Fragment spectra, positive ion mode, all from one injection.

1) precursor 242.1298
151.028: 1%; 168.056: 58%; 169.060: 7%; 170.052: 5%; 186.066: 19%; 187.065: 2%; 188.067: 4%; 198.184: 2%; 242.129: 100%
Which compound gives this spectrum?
C13H20ClNO, seen as [M+H]+; assigned to threo-Dihydrobupropion, CC(NC(C)(C)C)C(O)c1cccc(Cl)c1. Retention 190 s.
Annotated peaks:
m/z 242.129 C13H21ClNO+ precursor
m/z 186.066 C9H13ClNO+ from *NC(C)C(O)c1cccc(Cl)c1
m/z 168.056 C9H11ClN+ loss of C4H10O
Possible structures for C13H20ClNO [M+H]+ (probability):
threo-Dihydrobupropion, CC(NC(C)(C)C)C(O)c1cccc(Cl)c1 0.95
something else 0.05

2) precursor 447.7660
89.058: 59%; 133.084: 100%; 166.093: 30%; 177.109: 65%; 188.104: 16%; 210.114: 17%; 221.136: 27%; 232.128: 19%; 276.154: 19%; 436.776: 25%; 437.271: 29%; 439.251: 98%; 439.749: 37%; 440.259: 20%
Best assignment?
Unassigned. Retention 198 s.

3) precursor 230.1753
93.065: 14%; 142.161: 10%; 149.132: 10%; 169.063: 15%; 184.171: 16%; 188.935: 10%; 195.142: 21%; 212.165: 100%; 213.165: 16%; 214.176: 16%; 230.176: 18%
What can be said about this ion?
C12H24NO3+; most likely C12H23NO3 as [M+H]+. No structure assigned. Retention 224 s.
Annotated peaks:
m/z 230.176 C12H24NO3+ precursor
m/z 212.165 C12H22NO2+ loss of H2O
m/z 184.171 C11H22NO+ loss of CH2O2
m/z 149.132 C11H17+ loss of CH7NO3
m/z 142.161 C9H20N+ loss of C3H4O3

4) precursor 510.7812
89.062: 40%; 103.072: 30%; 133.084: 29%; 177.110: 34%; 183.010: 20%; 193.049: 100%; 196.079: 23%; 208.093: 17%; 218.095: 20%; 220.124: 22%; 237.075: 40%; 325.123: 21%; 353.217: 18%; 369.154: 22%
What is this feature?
No confident match or formula. Retention 237 s.

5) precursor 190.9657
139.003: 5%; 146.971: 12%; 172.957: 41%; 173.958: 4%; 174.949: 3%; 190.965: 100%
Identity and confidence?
C7H5Cl2O2+; most likely C7H4Cl2O2 as [M+H]+. No structure assigned. Retention 239 s.
Annotated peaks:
m/z 190.965 C7H5Cl2O2+ precursor
m/z 172.957 C7H3Cl2O+ loss of H2O
Possible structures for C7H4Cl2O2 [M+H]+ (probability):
2,4-Dichlorobenzoic acid, O=C(O)c1ccc(Cl)cc1Cl 0.31
2,6-dichlorobenzoic acid, O=C(O)c1c(Cl)cccc1Cl 0.12
2,5-dichlorobenzoic acid, O=C(O)c1cc(Cl)ccc1Cl 0.05
something else 0.52

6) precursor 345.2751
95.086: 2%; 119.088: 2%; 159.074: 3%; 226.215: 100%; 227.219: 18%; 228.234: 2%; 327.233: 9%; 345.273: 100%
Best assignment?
C18H37N2O4+; most likely C18H36N2O4 as [M+H]+. No structure assigned. Retention 272 s.
Annotated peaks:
m/z 345.273 C18H37N2O4+ precursor
m/z 226.215 C14H28NO+
Possible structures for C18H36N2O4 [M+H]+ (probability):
CCCCCCCCCCCC(=O)NCCN(CCO)CC(=O)O 0.51
something else 0.49

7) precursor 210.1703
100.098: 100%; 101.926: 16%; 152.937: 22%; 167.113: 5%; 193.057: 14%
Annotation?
Not annotated. Retention 285 s.

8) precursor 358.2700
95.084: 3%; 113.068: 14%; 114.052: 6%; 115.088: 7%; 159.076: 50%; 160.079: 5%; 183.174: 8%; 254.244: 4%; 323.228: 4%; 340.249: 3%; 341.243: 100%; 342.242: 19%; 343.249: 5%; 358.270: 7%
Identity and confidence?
Composition C18H36N3O4+; not identified further. Retention 296 s.
Annotated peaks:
m/z 358.270 C18H36N3O4+ precursor
m/z 342.242 C17H32N3O4+ loss of CH4
m/z 341.243 C18H33N2O4+ loss of NH3
m/z 183.174 C12H23O+
m/z 159.076 C6H11N2O3+
m/z 115.088 C5H11N2O+

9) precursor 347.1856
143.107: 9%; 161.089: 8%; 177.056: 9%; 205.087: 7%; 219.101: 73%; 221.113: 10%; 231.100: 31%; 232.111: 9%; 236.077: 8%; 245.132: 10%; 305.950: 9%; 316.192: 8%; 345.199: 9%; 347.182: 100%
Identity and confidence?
Composition C20H27O5+; not identified further. Retention 310 s.
Annotated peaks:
m/z 347.182 C20H27O5+ precursor
m/z 245.132 C19H17+
m/z 231.100 C14H15O3+
m/z 219.101 C13H15O3+
m/z 205.087 C12H13O3+
m/z 177.056 C10H9O3+
m/z 143.107 C8H15O2+

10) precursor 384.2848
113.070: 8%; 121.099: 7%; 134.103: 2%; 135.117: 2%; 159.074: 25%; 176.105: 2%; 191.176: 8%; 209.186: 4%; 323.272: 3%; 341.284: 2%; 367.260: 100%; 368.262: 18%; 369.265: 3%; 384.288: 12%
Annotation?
[M+H]+ of C20H37N3O4. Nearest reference: FA 14:1 amide of citrulline; the fit is partial. Retention 313 s.
Annotated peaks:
m/z 384.288 C20H38N3O4+ precursor
m/z 367.260 C20H35N2O4+ loss of NH3
m/z 323.272 C19H35N2O2+ loss of CH3NO2
m/z 191.176 C9H23N2O2+
m/z 176.105 C11H14NO+
m/z 135.117 C10H15+
m/z 113.070 C5H9N2O+

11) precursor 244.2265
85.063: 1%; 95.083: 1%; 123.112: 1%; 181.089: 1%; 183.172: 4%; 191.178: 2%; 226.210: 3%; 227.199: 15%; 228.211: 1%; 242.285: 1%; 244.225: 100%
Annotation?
Composition C14H30NO2+; not identified further. Retention 321 s.
Annotated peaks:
m/z 244.225 C14H30NO2+ precursor
m/z 227.199 C14H27O2+ loss of NH3
m/z 191.178 C14H23+ loss of 2 H2O + NH3
m/z 183.172 C12H23O+ loss of C2H7NO
m/z 85.063 C5H9O+

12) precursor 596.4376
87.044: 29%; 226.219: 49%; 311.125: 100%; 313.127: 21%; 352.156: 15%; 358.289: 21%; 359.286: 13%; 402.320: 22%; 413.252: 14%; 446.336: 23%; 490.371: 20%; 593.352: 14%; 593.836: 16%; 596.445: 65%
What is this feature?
Not annotated. Retention 325 s.

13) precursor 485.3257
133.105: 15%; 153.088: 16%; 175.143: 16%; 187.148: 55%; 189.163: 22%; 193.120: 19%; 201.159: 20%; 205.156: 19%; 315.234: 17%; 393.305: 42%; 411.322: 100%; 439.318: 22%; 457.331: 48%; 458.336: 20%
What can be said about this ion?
Composition C30H45O5+; not identified further. Retention 329 s.
Annotated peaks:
m/z 457.331 C29H45O4+ loss of CO
m/z 439.318 C29H43O3+ loss of CH2O2
m/z 411.322 C28H43O2+ loss of C2H2O3
m/z 315.234 C21H31O2+
m/z 205.156 C14H21O+
m/z 189.163 C14H21+
m/z 187.148 C14H19+

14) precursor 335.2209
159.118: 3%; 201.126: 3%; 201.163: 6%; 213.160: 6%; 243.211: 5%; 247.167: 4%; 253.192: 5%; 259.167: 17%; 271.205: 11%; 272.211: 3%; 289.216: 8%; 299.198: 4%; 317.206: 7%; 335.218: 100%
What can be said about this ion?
Composition C20H31O4+; not identified further. Retention 335 s.
Annotated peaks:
m/z 335.218 C20H31O4+ precursor
m/z 299.198 C20H27O2+ loss of 2 H2O
m/z 289.216 C19H29O2+ loss of CH2O2
m/z 271.205 C19H27O+ loss of CH2O2 + H2O
m/z 259.167 C17H23O2+ loss of C3H8O2
m/z 253.192 C19H25+ loss of CH6O4
m/z 247.167 C16H23O2+ loss of C4H8O2
m/z 243.211 C18H27+ loss of C2H4O4
m/z 201.163 C15H21+
m/z 201.126 C14H17O+
m/z 159.118 C12H15+

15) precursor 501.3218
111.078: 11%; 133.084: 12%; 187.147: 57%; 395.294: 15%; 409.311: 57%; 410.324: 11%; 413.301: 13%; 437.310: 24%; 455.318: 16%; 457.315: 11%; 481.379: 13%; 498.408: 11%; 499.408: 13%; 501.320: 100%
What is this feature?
Composition C30H45O6+; not identified further. Retention 353 s.
Annotated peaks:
m/z 501.320 C30H45O6+ precursor
m/z 455.318 C29H43O4+ loss of CH2O2
m/z 413.301 C27H41O3+ loss of C3H4O3
m/z 409.311 C28H41O2+ loss of C2H4O4
m/z 395.294 C27H39O2+
m/z 187.147 C14H19+

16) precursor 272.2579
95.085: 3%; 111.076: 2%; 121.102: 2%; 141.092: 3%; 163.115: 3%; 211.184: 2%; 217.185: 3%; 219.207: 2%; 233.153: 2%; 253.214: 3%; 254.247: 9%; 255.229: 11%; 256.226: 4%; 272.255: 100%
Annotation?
C16H34NO2+; most likely C16H33NO2 as [M+H]+. No structure assigned. Retention 364 s.
Annotated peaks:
m/z 256.226 C15H30NO2+ loss of CH4
m/z 255.229 C16H31O2+ loss of NH3
m/z 254.247 C16H32NO+ loss of H2O
m/z 141.092 C8H13O2+
m/z 121.102 C9H13+
m/z 95.085 C7H11+
Possible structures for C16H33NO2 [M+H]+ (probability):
Myristoyl Ethanolamide, CCCCCCCCCCCCCC(=O)NCCO 0.39
something else 0.61

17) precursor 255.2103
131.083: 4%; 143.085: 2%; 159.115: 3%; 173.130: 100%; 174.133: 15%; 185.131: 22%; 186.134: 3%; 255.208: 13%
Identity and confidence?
Composition C19H27+; not identified further. Retention 391 s.
Annotated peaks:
m/z 255.208 C19H27+ precursor
m/z 185.131 C14H17+ loss of C5H10
m/z 173.130 C13H17+ loss of C6H10
Possible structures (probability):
C=C1CCCC2(C)c3ccc(C(C)C)cc3CCC12 as [M+H]+ 0.30
18-Norabieta-8,11,13-trien-4-ol, CC(C)c1ccc2c(c1)CCC1C(C)(O)CCCC21C as [M+H-H2O]+ 0.28
C=C1CCC(C)C2c3ccc(C(C)C)cc3CCC12 as [M+H]+ 0.06
CC1=CCC2(C)c3ccc(C(C)C)cc3CCC2C1 as [M+H]+ 0.05
something else 0.31

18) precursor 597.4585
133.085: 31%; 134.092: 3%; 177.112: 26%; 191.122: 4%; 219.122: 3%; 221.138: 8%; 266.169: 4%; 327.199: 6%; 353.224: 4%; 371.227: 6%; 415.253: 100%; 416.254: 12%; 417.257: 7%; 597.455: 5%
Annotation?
C31H65O10+; most likely C31H64O10 as [M+H]+. No structure assigned. Retention 414 s.
Annotated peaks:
m/z 597.455 C31H65O10+ precursor
m/z 415.253 C18H39O10+
m/z 371.227 C16H35O9+
m/z 221.138 C10H21O5+
m/z 177.112 C8H17O4+
m/z 133.085 C6H13O3+
Possible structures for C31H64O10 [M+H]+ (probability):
CCCCCCCCCCCC(C)OCCOCCOCCOCCOCCOCCOCCOCCOCCO (in silico) 0.07
CCCCCCCCCCCCCOCCOCCOCCOCCOCCOCCOCCOCCOCCO 0.06
CCCCCCCC(CCCCC)OCCOCCOCCOCCOCCOCCOCCOCCOCCO 0.04
something else 0.83

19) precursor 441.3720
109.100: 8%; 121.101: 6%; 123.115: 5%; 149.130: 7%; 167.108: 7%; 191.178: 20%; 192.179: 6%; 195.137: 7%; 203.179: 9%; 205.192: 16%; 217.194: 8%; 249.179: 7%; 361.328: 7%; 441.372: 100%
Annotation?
Composition C30H49O2+; not identified further. Retention 454 s.
Annotated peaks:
m/z 441.372 C30H49O2+ precursor
m/z 217.194 C16H25+
m/z 203.179 C15H23+
m/z 195.137 C12H19O2+
m/z 191.178 C14H23+
m/z 149.130 C11H17+
m/z 123.115 C9H15+
m/z 121.101 C9H13+
m/z 109.100 C8H13+

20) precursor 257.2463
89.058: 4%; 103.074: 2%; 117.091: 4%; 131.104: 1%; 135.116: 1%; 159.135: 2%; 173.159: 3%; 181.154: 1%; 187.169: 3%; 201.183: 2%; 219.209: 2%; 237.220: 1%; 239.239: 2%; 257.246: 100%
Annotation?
C16H33O2+; most likely C16H32O2 as [M+H]+. No structure assigned. Retention 458 s.
Annotated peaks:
m/z 257.246 C16H33O2+ precursor
m/z 239.239 C16H31O+ loss of H2O
m/z 201.183 C12H25O2+ loss of C4H8
m/z 187.169 C11H23O2+ loss of C5H10
m/z 135.116 C10H15+
m/z 117.091 C6H13O2+
m/z 103.074 C5H11O2+
Possible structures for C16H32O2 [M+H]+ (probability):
Palmitic acid, CCCCCCCCCCCCCCCC(=O)O 0.30
Methyl pentadecanoate, CCCCCCCCCCCCCCC(=O)OC 0.04
something else 0.66

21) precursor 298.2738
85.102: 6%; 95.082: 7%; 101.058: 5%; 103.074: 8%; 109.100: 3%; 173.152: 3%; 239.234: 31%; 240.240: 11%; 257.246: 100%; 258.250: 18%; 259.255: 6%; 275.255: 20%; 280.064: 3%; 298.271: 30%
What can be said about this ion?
Composition C18H36NO2+; not identified further. Retention 459 s.
Annotated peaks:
m/z 298.271 C18H36NO2+ precursor
m/z 257.246 C16H33O2+ loss of C2H3N
m/z 239.234 C16H31O+ loss of C2H5NO
m/z 103.074 C5H11O2+
m/z 101.058 C5H9O2+
m/z 85.102 C6H13+

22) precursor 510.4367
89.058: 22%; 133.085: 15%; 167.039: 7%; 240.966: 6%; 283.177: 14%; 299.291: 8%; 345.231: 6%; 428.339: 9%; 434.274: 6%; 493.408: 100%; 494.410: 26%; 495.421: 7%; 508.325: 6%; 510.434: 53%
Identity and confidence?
Composition C27H60NO7+; not identified further. This ion alone may not settle the call. Retention 461 s.
Annotated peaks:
m/z 510.434 C27H60NO7+ precursor
m/z 493.408 C27H57O7+ loss of NH3
m/z 283.177 C12H27O7+

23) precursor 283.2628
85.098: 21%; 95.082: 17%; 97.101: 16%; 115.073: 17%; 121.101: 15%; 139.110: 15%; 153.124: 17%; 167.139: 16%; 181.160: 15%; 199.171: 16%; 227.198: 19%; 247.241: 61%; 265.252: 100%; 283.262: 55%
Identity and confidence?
Composition C18H35O2+; not identified further. Retention 467 s.
Annotated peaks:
m/z 283.262 C18H35O2+ precursor
m/z 265.252 C18H33O+ loss of H2O
m/z 247.241 C18H31+ loss of 2 H2O
m/z 227.198 C14H27O2+ loss of C4H8
m/z 199.171 C12H23O2+ loss of C6H12
m/z 181.160 C12H21O+
m/z 139.110 C9H15O+
m/z 121.101 C9H13+
m/z 97.101 C7H13+

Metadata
Species: Homo sapiens
MS platform: maXis
Preparation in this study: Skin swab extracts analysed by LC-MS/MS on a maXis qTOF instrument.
Material: skin swab extract
Dataset: skin swabs
Tags: skin swabs, lesions
